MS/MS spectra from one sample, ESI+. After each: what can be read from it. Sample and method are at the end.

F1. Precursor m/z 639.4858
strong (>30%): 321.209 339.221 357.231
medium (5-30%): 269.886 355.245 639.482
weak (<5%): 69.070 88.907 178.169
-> Not annotated. RT 7.0 min.

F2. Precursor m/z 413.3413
strong (>30%): 81.070 [C6H9+] 95.085 [C7H11+] 109.101 [C8H13+] 161.133 [C12H17+] 271.205 [C19H27O+] 413.346
medium (5-30%): 107.086 [C8H11+] 121.101 [C9H13+] 135.117 [C10H15+] 147.117 [C11H15+] 175.149 [C13H19+] 201.163 [C15H21+] 215.179 [C16H23+] 253.195 [C19H25+]
-> Composition C28H45O2+; not identified further. (p = 1.00). RT 7.0 min.

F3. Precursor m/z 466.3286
strong (>30%): 294.315 [C20H40N+] 312.326 [C20H42NO+]
medium (5-30%): 83.086 [C6H11+] 84.081 [C5H10N+] 295.317 448.318 [C23H47NO5P+ (H2O lost)] 466.327 [precursor]
weak (<5%): 69.070 [C5H9+] 71.086 81.070 [C6H9+] 155.010 155.869 368.805 450.770
-> Ion C23H49NO6P+, likely [M+H]+ of C23H48NO6P; structure open. (p = 0.95). RT 7.0 min.
Chance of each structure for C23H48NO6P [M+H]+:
CCCCCCCCC=CCCCCCCCCNCCOP(=O)(O)OCC(O)CO (in silico) 0.09
something else 0.91

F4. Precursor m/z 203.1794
strong (>30%): 95.085 [C7H11+] 147.117 [C11H15+ (C4H8 lost)] 203.179 [precursor]
medium (5-30%): 81.070 [C6H9+] 93.070 [C7H9+] 105.070 [C8H9+ (C7H14 lost)] 107.085 [C8H11+ (C7H12 lost)] 109.101 [C8H13+ (C7H10 lost)] 119.086 [C9H11+ (C6H12 lost)] 121.101 [C9H13+ (C6H10 lost)] 133.101 [C10H13+ (C5H10 lost)] 159.117 [C12H15+ (C3H8 lost)] 161.132 [C12H17+ (C3H6 lost)] 175.147 [C13H19+ (C2H4 lost)]
-> Composition C15H23+; not identified further. (p = 1.00). RT 7.0 min.

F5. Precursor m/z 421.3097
strong (>30%): 95.085 [C7H11+] 173.132 [C13H17+] 185.133 [C14H17+] 199.148 [C15H19+] 421.310 [precursor]
medium (5-30%): 109.101 [C8H13+] 119.085 [C9H11+] 121.101 [C9H13+] 145.101 [C11H13+] 147.117 [C11H15+] 161.132 [C12H17+] 175.149 [C13H19+] 183.117 [C14H15+] 201.163 [C15H21+]
-> Composition C29H41O2+; not identified further. (p = 0.99). RT 7.1 min.

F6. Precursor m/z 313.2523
strong (>30%): 313.252 [precursor]
medium (5-30%): 81.070 [C6H9+] 93.070 [C7H9+] 95.086 [C7H11+] 107.086 [C8H11+] 109.101 [C8H13+] 121.101 [C9H13+] 135.117 [C10H15+] 159.117 [C12H15+] 173.132 [C13H17+] 175.148 [C13H19+] 187.149 [C14H19+] 248.899 295.242 [C22H31+ (H2O lost)]
-> Composition C22H33O+; not identified further. (p = 0.99). RT 7.1 min.

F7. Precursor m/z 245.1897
strong (>30%): 161.133 [C12H17+ (C5H8O lost)] 173.133 [C13H17+ (C4H8O lost)] 175.148 [C13H19+ (C4H6O lost)] 245.190 [precursor]
medium (5-30%): 81.070 [C6H9+] 91.054 [C7H7+] 93.070 [C7H9+] 95.085 [C7H11+] 107.085 [C8H11+] 119.085 [C9H11+] 121.101 [C9H13+] 133.101 [C10H13+] 147.117 [C11H15+ (C6H10O lost)] 227.180 [C17H23+ (H2O lost)]
-> Composition C17H25O+; not identified further. (p = 0.99). RT 7.1 min.

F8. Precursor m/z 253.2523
strong (>30%): 71.086 [C5H11+] 81.070 [C6H9+] 83.086 [C6H11+] 85.101 [C6H13+] 95.086 [C7H11+] 99.080 [C6H11O+]
medium (5-30%): 57.070 [C4H9+] 67.055 [C5H7+] 69.070 [C5H9+] 97.101 [C7H13+] 109.101 [C8H13+] 113.096 [C7H13O+] 123.117 [C9H15+] 253.254 [precursor]
-> Composition C17H33O+; not identified further. (p = 1.00). RT 7.1 min.

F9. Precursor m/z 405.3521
strong (>30%): 95.086 [C7H11+] 109.101 [C8H13+] 201.164 [C15H21+] 405.351 [precursor]
medium (5-30%): 81.070 [C6H9+] 107.086 [C8H11+] 121.101 [C9H13+] 123.117 [C9H15+] 133.101 [C10H13+] 135.117 [C10H15+] 159.117 [C12H15+] 187.148 [C14H19+] 215.179 [C16H23+] 227.180 [C17H23+]
-> Composition C30H45+; not identified further. (p = 0.98). RT 7.1 min.

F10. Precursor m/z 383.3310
strong (>30%): 81.070 [C6H9+] 95.086 [C7H11+] 107.086 [C8H11+] 121.101 [C9H13+] 135.117 [C10H15+] 149.133 [C11H17+] 161.133 [C12H17+] 163.148 [C12H19+] 175.148 [C13H19+] 203.180 [C15H23+] 365.319 [C27H41+ (H2O lost)] 383.333 [precursor]
medium (5-30%): 119.085 [C9H11+] 147.117 [C11H15+]
-> Composition C27H43O+; not identified further. (p = 1.00). RT 7.1 min.

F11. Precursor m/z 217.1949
strong (>30%): 95.085 [C7H11+] 109.101 [C8H13+] 161.133 [C12H17+ (C4H8 lost)] 217.195 [precursor]
medium (5-30%): 81.070 [C6H9+] 93.070 [C7H9+] 105.070 [C8H9+] 107.085 [C8H11+] 119.085 [C9H11+ (C7H14 lost)] 121.101 [C9H13+ (C7H12 lost)] 123.117 [C9H15+ (C7H10 lost)] 133.101 [C10H13+ (C6H12 lost)] 147.117 [C11H15+ (C5H10 lost)] 175.148 [C13H19+ (C3H6 lost)]
-> Composition C16H25+; not identified further. (p = 1.00). RT 7.1 min.

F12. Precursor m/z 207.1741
strong (>30%): 149.132 [C11H17+ (C3H6O lost)] 189.164 [C14H21+ (H2O lost)] 207.174 [precursor]
medium (5-30%): 81.070 [C6H9+] 84.960 93.070 [C7H9+] 95.085 [C7H11+] 105.070 [C8H9+] 107.085 [C8H11+] 109.101 [C8H13+ (C6H10O lost)] 115.964 119.085 [C9H11+ (C5H12O lost)] 133.101 [C10H13+ (C4H10O lost)] 147.117 [C11H15+ (C3H8O lost)]
-> Composition C14H23O+; not identified further. (p = 1.00). RT 7.1 min.

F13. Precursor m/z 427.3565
strong (>30%): 81.070 [C6H9+] 95.086 [C7H11+] 107.085 [C8H11+] 109.101 [C8H13+] 119.086 [C9H11+] 121.101 [C9H13+] 123.117 [C9H15+] 133.101 [C10H13+] 135.117 [C10H15+] 149.096 [C10H13O+] 165.091 [C10H13O2+] 189.163 [C14H21+] 203.179 [C15H23+] 427.356 [precursor]
-> Composition C29H47O2+; not identified further. (p = 1.00). RT 7.1 min.

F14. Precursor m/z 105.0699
strong (>30%): 105.070 [precursor]
medium (5-30%): 53.039 [C4H5+ (C4H4 lost)] 58.066 64.928 79.054 [C6H7+ (C2H2 lost)] 103.054
weak (<5%): 60.081 95.049
-> Composition C8H9+; not identified further. (p = 1.00). RT 7.1 min.

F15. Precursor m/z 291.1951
strong (>30%): 67.055 [C5H7+] 81.070 [C6H9+] 95.086 [C7H11+] 109.101 [C8H13+] 123.117 [C9H15+]
medium (5-30%): 55.055 [C4H7+] 69.070 [C5H9+] 83.085 [C6H11+] 93.070 [C7H9+] 107.086 [C8H11+] 121.101 [C9H13+] 135.117 [C10H15+] 137.132 151.112 [C10H15O+]
-> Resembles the [M+H]+ spectrum of FA 18:4 (m/z 277.2162); the precursor differs by +O -H2. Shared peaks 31, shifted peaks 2. That gives C18H26O3 ([M+H]+). The formula is firmer than the structure. RT 7.2 min.

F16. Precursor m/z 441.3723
strong (>30%): 81.070 [C6H9+] 95.085 [C7H11+] 107.085 [C8H11+] 109.101 [C8H13+] 121.101 [C9H13+] 135.117 [C10H15+] 149.133 [C11H17+] 229.195 [C17H25+] 423.363 [C30H47O+ (H2O lost)] 441.377 [precursor]
medium (5-30%): 111.081 [C7H11O+] 161.133 [C12H17+] 175.148 [C13H19+] 203.179 [C15H23+]
-> Ion C30H49O2+, likely [M+H]+ of C30H48O2; structure open. (p = 0.82). RT 7.2 min.
Chance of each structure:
Soyaspongenol C, CC1(C)C=CC2(C)CCC3(C)C(=CCC4C5(C)CCC(O)C(C)(CO)C5CCC43C)C2C1 as [M+H]+ 0.23
soyasapogenol B, CC1(C)CC(O)C2(C)CCC3(C)C(=CCC4C5(C)CCC(O)C(C)(CO)C5CCC43C)C2C1 as [M+H-H2O]+ 0.08
CC1C(=O)CCC2C1(C)CCC1C2(C)CCC2(C)C3CC(C)(CO)CCC3(CO)CCC12C as [M+H-H2O]+ 0.03
something else 0.66

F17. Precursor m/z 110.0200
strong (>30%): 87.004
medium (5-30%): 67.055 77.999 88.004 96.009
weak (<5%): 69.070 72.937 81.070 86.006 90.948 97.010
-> No confident match or formula. RT 7.2 min.

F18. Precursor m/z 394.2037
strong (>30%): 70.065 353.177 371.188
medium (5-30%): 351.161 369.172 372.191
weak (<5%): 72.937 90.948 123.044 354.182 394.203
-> Unknown. RT 7.2 min.

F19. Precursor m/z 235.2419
strong (>30%): 67.055 [C5H7+] 81.070 [C6H9+] 95.085 [C7H11+] 109.101 [C8H13+] 123.117 [C9H15+] 235.242 [precursor]
medium (5-30%): 57.070 [C4H9+] 69.070 [C5H9+] 83.086 [C6H11+] 137.132 [C10H17+ (C7H14 lost)] 151.147 [C11H19+ (C6H12 lost)] 159.104 179.107 192.013
-> Composition C17H31+; not identified further. (p = 1.00). RT 7.2 min.
Chance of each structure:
heptadeca-8,10-dien-7-ol, CCCCCCC=CC=CC(O)CCCCCC as [M+H-H2O]+ 0.09
heptadeca-9,11-dien-8-ol, CCCCCC=CC=CC(O)CCCCCCC as [M+H-H2O]+ 0.09
heptadeca-7,9-dien-6-ol, CCCCCCCC=CC=CC(O)CCCCC as [M+H-H2O]+ 0.09
3Z,6Z,9Z-Heptadecatriene, CCC=CCC=CCC=CCCCCCCC as [M+H]+ 0.08
something else 0.65

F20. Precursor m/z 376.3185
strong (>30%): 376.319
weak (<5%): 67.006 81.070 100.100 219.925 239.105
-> No annotation. RT 7.2 min.

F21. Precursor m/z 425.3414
strong (>30%): 81.070 [C6H9+] 95.085 [C7H11+] 107.086 [C8H11+] 109.101 [C8H13+] 119.086 [C9H11+] 121.101 [C9H13+] 133.101 [C10H13+] 147.117 [C11H15+] 149.133 [C11H17+] 175.148 [C13H19+] 177.163 [C13H21+] 189.164 [C14H21+] 203.179 [C15H23+] 425.339 [precursor]
-> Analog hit: Ursolic acid | CC1CCC2(C(=O)O)CCC3(C)C(=CCC4C5(C)CCC(O)C(C)(C)C5CCC43C)C2C1C | [M+H-H2O]+ | delta -14.0157 | -CH2. (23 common, 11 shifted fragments) That gives C29H45O2+. Treat the relationship as a lead only. RT 7.2 min.

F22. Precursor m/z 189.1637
strong (>30%): 133.101 [C10H13+ (C4H8 lost)] 189.164 [precursor]
medium (5-30%): 81.070 [C6H9+] 93.070 [C7H9+ (C7H12 lost)] 95.086 [C7H11+ (C7H10 lost)] 105.070 [C8H9+ (C6H12 lost)] 107.085 [C8H11+ (C6H10 lost)] 109.101 [C8H13+ (C6H8 lost)] 119.086 [C9H11+ (C5H10 lost)] 121.101 [C9H13+ (C5H8 lost)] 147.117 [C11H15+ (C3H6 lost)] 149.023 161.133 [C12H17+ (C2H4 lost)]
weak (<5%): 91.054 [C7H7+ (C7H14 lost)]
-> Composition C14H21+; not identified further. (p = 1.00). RT 7.2 min.
Chance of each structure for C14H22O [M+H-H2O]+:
C=C(C)C1CCC2(C)CCC(O)C=C2C1 0.09
CC1(O)CCC2C=CCC3C(C21)C3(C)C (in silico) 0.03
CC1=CC2(C=CC(C)O2)C(C(C)C)CC1 0.03
something else 0.85

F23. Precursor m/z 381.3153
strong (>30%): 95.086 [C7H11+] 107.086 [C8H11+] 121.101 [C9H13+] 149.133 [C11H17+] 161.133 [C12H17+] 175.148 [C13H19+] 381.315 [precursor]
medium (5-30%): 81.070 [C6H9+] 109.101 [C8H13+] 135.117 [C10H15+] 139.111 [C9H15O+] 147.117 [C11H15+] 159.117 [C12H15+] 363.304 [C27H39+ (H2O lost)]
-> Composition C27H41O+; not identified further. (p = 0.96). RT 7.3 min.

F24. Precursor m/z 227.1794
strong (>30%): 227.180 [precursor]
medium (5-30%): 143.085 [C11H11+ (C6H12 lost)] 157.102 [C12H13+ (C5H10 lost)] 171.117 [C13H15+ (C4H8 lost)] 185.133 [C14H17+ (C3H6 lost)]
weak (<5%): 69.070 [C5H9+] 81.070 [C6H9+] 83.086 [C6H11+] 90.977 111.053 119.086 [C9H11+] 148.846 210.843
-> Composition C17H23+; not identified further. (p = 1.00). RT 7.3 min.

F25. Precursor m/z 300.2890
strong (>30%): 62.060 [C2H8NO+]
medium (5-30%): 57.070 [C4H9+] 71.086 [C5H11+] 95.086 [C7H11+] 282.279 [C18H36NO+ (H2O lost)] 283.263 [C18H35O2+ (NH3 lost)] 300.289 [precursor]
weak (<5%): 81.070 [C6H9+] 85.101 [C6H13+] 109.101 [C8H13+] 147.117
-> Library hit: Palmitoylethanolamide; C18H37NO2; [M+H]+; CCCCCCCCCCCCCCCC(=O)NCCO. Chain isomers are possible. RT 7.3 min.

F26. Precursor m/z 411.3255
strong (>30%): 411.325 [precursor]
medium (5-30%): 95.086 [C7H11+] 109.101 [C8H13+] 119.085 [C9H11+] 121.101 [C9H13+] 203.143 [C14H19O+] 217.159 [C15H21O+]
weak (<5%): 81.070 [C6H9+] 107.085 [C8H11+] 135.116 [C10H15+] 147.117 [C11H15+] 187.148 [C14H19+] 189.127 [C13H17O+] 189.163 [C14H21+]
-> Composition C28H43O2+; not identified further. (p = 0.99). RT 7.4 min.

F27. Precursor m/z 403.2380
strong (>30%): 188.107 [C12H14NO+] 202.123 [C13H16NO+] 228.138 [C15H18NO+] 403.238 [precursor]
medium (5-30%): 81.070 [C6H9+] 173.084 174.091 [C11H12NO+] 176.107 [C11H14NO+] 189.112 213.115 [C14H15NO+•] 216.139 [C14H18NO+] 347.175 [C22H23N2O2+ (C4H8 lost)] 373.191 [C24H25N2O2+ (C2H6 lost)] 388.215 [C25H28N2O2+•]
-> Best ion formula, uncertain: C26H31N2O2+. (p = 0.88). RT 7.4 min.

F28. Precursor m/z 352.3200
strong (>30%): 57.070 [C4H9+] 67.055 [C5H7+] 81.070 [C6H9+] 95.085 [C7H11+] 109.101 [C8H13+] 335.295 [C22H39O2+ (NH3 lost)]
medium (5-30%): 69.070 [C5H9+] 83.086 [C6H11+] 97.101 [C7H13+] 121.101 [C9H13+] 123.117 [C9H15+] 137.133 [C10H17+] 141.128 [C9H17O+] 317.285 [C22H37O+ (H2O + NH3 lost)]
-> Ion C22H42NO2+, likely [M+NH4]+ of C22H38O2; structure open. (p = 0.91). RT 7.5 min.

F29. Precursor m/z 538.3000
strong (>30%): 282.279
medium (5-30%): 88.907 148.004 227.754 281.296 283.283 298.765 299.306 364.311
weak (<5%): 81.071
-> No confident match or formula. RT 7.6 min.

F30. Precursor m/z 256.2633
strong (>30%): 256.263 [precursor]
medium (5-30%): 88.076 [C4H10NO+] 140.068
weak (<5%): 57.070 [C4H9+] 83.086 [C6H11+] 95.085 [C7H11+] 102.091 [C5H12NO+] 107.085 [C8H11+] 116.107 [C6H14NO+]
-> Palmitamide, CCCCCCCCCCCCCCCC(N)=O or a close isomer (C16H33NO, [M+H]+). (p = 0.90). RT 7.6 min.
Chance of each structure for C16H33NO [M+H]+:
Palmitamide, CCCCCCCCCCCCCCCC(N)=O 0.90
something else 0.10

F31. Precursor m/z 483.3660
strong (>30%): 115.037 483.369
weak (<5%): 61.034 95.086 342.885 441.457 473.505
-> Not annotated. RT 7.7 min.

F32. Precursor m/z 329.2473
strong (>30%): 329.247 [precursor]
medium (5-30%): 67.055 [C5H7+] 81.070 [C6H9+] 93.070 [C7H9+] 95.085 [C7H11+] 105.071 [C8H9+] 107.086 [C8H11+] 121.101 [C9H13+] 133.102 [C10H13+] 135.117 [C10H15+] 147.118 [C11H15+] 175.149 [C13H19+] 215.180 [C16H23+] 311.239
-> Composition C22H33O2+; not identified further. (p = 1.00). RT 7.7 min.

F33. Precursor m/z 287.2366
strong (>30%): 269.226 [C20H29+ (H2O lost)] 287.237 [precursor]
medium (5-30%): 71.086 [C5H11+] 81.070 [C6H9+] 105.070 [C8H9+] 117.070 [C9H9+] 119.086 [C9H11+] 131.086 [C10H11+] 145.101 [C11H13+] 157.101 [C12H13+] 159.117 [C12H15+] 161.096 [C11H13O+] 173.132 [C13H17+] 243.211 [C18H27+ (C2H4O lost)]
-> Composition C20H31O+; not identified further. (p = 1.00). RT 7.9 min.

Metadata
Source: Mus musculus
MS platform: Q Exactive
This injection: material: stool; extract: methanol-water (1:1); strain: C57BL/6N; sleep: sleep deprivation; time: necropsy; method: C18 reverse phase, positive mode, Q Exactive; treatment: MV; latitude and longitude as deposited: 42.06 N, 87.67 W
Project: ONR Primary - Stool
